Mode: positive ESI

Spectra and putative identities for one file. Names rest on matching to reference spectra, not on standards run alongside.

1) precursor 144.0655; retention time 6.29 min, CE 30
* 98.0603/100 C5H8NO+ loss of CH2O2
* 144.0653/20 C6H10NO3+ precursor
* 70.0657/9 C4H8N+ loss of C2H2O3
* 55.0185/8 C3H3O+ loss of C3H7NO2
* 55.0549/1
What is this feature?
Composition C6H10NO3+; not identified further.
Possible structures (probability): 30% Aminoadipate, NC(CCCC(=O)O)C(=O)O as [M+H-H2O]+; 4% O=C1CCCC(C(=O)O)N1 as [M+H]+; 66% not listed

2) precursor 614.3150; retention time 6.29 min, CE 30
* 101.0712/100 C4H9N2O+
* 229.1544/100 C11H21N2O3+
* 614.3117/85 C26H44N7O10+ precursor
* 386.1665/84 C15H24N5O7+
* 84.0449/78 C4H6NO+
* 70.0657/75 C4H8N+
* 596.3033/49 C26H42N7O9+ loss of H2O
* 240.0975/41 C10H14N3O4+
* 212.1028/37 C9H14N3O3+
* 258.1082/30 C10H16N3O5+
* 368.1562/30
* 241.0815/29 C10H13N2O5+
* 83.0609/23 C4H7N2+
* 195.0762/18 C9H11N2O3+
What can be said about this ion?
C26H44N7O10+; most likely C26H43N7O10 as [M+H]+. No structure assigned. Likely class: Polypeptides.

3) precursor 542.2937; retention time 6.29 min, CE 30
* 244.1287/100 C10H18N3O4+
* 70.0657/31 C4H8N+
* 542.2935/24 C23H40N7O8+ precursor
* 147.0762/23 C5H11N2O3+
* 86.0969/9 C5H12N+
* 299.1707/9
* 186.0871/8 C7H12N3O3+
* 168.0764/7 C7H10N3O2+
* 524.2820/7 C23H38N7O7+ loss of H2O
* 282.1441/6
* 413.1718/6
* 130.0498/5 C5H8NO3+
* 227.1022/5 C10H15N2O4+
* 84.0448/3
Identity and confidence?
C23H40N7O8+; most likely C23H39N7O8 as [M+H]+. No structure assigned. Likely class: Polypeptides.
Possible structures for C23H39N7O8 [M+H]+ (probability): 10% CC(C)CC(NC(=O)CNC(=O)C(N)CCC(N)=O)C(=O)N1CCCC1C(=O)NC(CCC(N)=O)C(=O)O (in silico); 3% CCC(C)C(NC(=O)CNC(=O)C(N)CCC(N)=O)C(=O)N1CCCC1C(=O)NC(CCC(N)=O)C(=O)O (in silico); 87% not listed

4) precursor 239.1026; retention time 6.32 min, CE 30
* 136.0756/100 C8H10NO+ tyrosine immonium
* 182.0810/63 C9H12NO3+ loss of C2H3NO
* 165.0545/48 C9H9O3+ loss of C2H6N2O
* 193.0970/36 C10H13N2O2+ loss of CH2O2
* 123.0441/10 C7H7O2+
* 147.0439/7 C9H7O2+ loss of C2H8N2O2
* 119.0493/6 C8H7O+
* 239.1022/6 C11H15N2O4+ precursor
* 91.0547/1 C7H7+ benzyl/tropylium
What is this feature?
Neutral formula C11H14N2O4 ([M+H]+); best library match Gly-Tyr, SMILES N(=C(O)CN)C(Cc1ccc(O)cc1)C(=O)O. Class: Carboxylic acids and derivatives.

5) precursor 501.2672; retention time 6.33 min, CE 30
* 203.1023/100 C8H15N2O4+
* 70.0657/66 C4H8N+
* 157.1333/47 C8H17N2O+
* 299.1708/44
* 317.1448/38
* 86.0969/35 C5H12N+
* 185.1282/28 C9H17N2O2+
* 501.2661/26 C21H37N6O8+ precursor
* 87.0558/19 C3H7N2O+
* 283.0920/17 C12H15N2O6+
* 241.0813/13 C10H13N2O5+
* 300.1186/11 C12H18N3O6+
* 441.1971/8 C19H29N4O8+ loss of C2H8N2
* 299.1353/8 C12H19N4O5+
What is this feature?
C21H37N6O8+; most likely C21H36N6O8 as [M+H]+. No structure assigned. Likely class: Polypeptides.
Possible structures for C21H36N6O8 [M+H]+ (probability): 16% CC(C)CC(NC(=O)C(C)N)C(=O)NC(CC(N)=O)C(=O)N1CCCC1C(=O)NC(CO)C(=O)O (in silico); 3% CC(C)CC(NC(=O)C(C)N)C(=O)NC(CC(N)=O)C(=O)NC(CO)C(=O)N1CCCC1C(=O)O; 81% not listed

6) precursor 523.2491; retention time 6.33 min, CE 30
* 523.2481/100 C21H36N6NaO8+ precursor
* 436.2160/13 C18H31N5NaO6+ loss of C3H5NO2
* 505.2375/7 C21H34N6NaO7+ loss of H2O
* 461.2475/7 C20H34N6NaO5+ loss of CH2O3
* 293.1578/6
* 321.1526/6
* 339.1632/6
* 322.1367/3
* 418.2055/2 C18H29N5NaO5+
* 277.1630/2
* 155.0425/2 C4H8N2NaO3+
* 234.1573/1 C11H21N3NaO+
* 234.0844/1
* 322.1013/1 C12H17N3NaO6+
Best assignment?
C21H36N6NaO8+; most likely C21H36N6O8 as [M+Na]+. No structure assigned. Likely class: Polypeptides.

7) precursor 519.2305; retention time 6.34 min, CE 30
* 84.0449/100 C4H6NO+
* 102.0553/95 C4H8NO2+
* 215.1388/83 C10H19N2O3+
* 259.0922/80 C10H15N2O6+
* 86.0969/77 C5H12N+
* 197.1283/62 C10H17N2O2+
* 241.0816/54 C10H13N2O5+
* 148.0602/41 C5H10NO4+
* 277.1026/40 C10H17N2O7+
* 130.0499/38 C5H8NO3+
* 519.2294/34 C21H35N4O11+ precursor
* 225.1228/29 C11H17N2O3+
* 354.1654/24 C16H24N3O6+
* 372.1762/22 C16H26N3O7+
Which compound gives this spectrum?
C21H35N4O11+; most likely C21H34N4O11 as [M+H]+. No structure assigned. Likely class: Polypeptides.
Possible structures for C21H34N4O11 [M+H]+ (probability): 15% CC(C)CC(NC(=O)C(N)CCC(=O)O)C(=O)NC(CCC(=O)O)C(=O)NC(CCC(=O)O)C(=O)O (in silico); 85% not listed

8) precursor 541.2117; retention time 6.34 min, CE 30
* 541.2113/100 C21H34N4NaO11+ precursor
* 412.1685/37 C16H27N3NaO8+
* 283.1260/16
* 394.1577/9 C16H25N3NaO7+
* 170.0420/8 C5H9NNaO4+
* 523.2003/7 C21H32N4NaO10+ loss of H2O
* 366.1631/7 C15H25N3NaO6+
* 265.1152/6
* 395.1419/5
* 152.0316/4 C5H7NNaO3+
* 426.1942/3
* 180.0264/3 C6H7NNaO4+
* 237.1209/3 C10H18N2NaO3+
* 524.1850/2 C21H31N3NaO11+ loss of NH3
Annotation?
C21H34N4NaO11+; most likely C21H34N4O11 as [M+Na]+. No structure assigned. Likely class: Polypeptides.
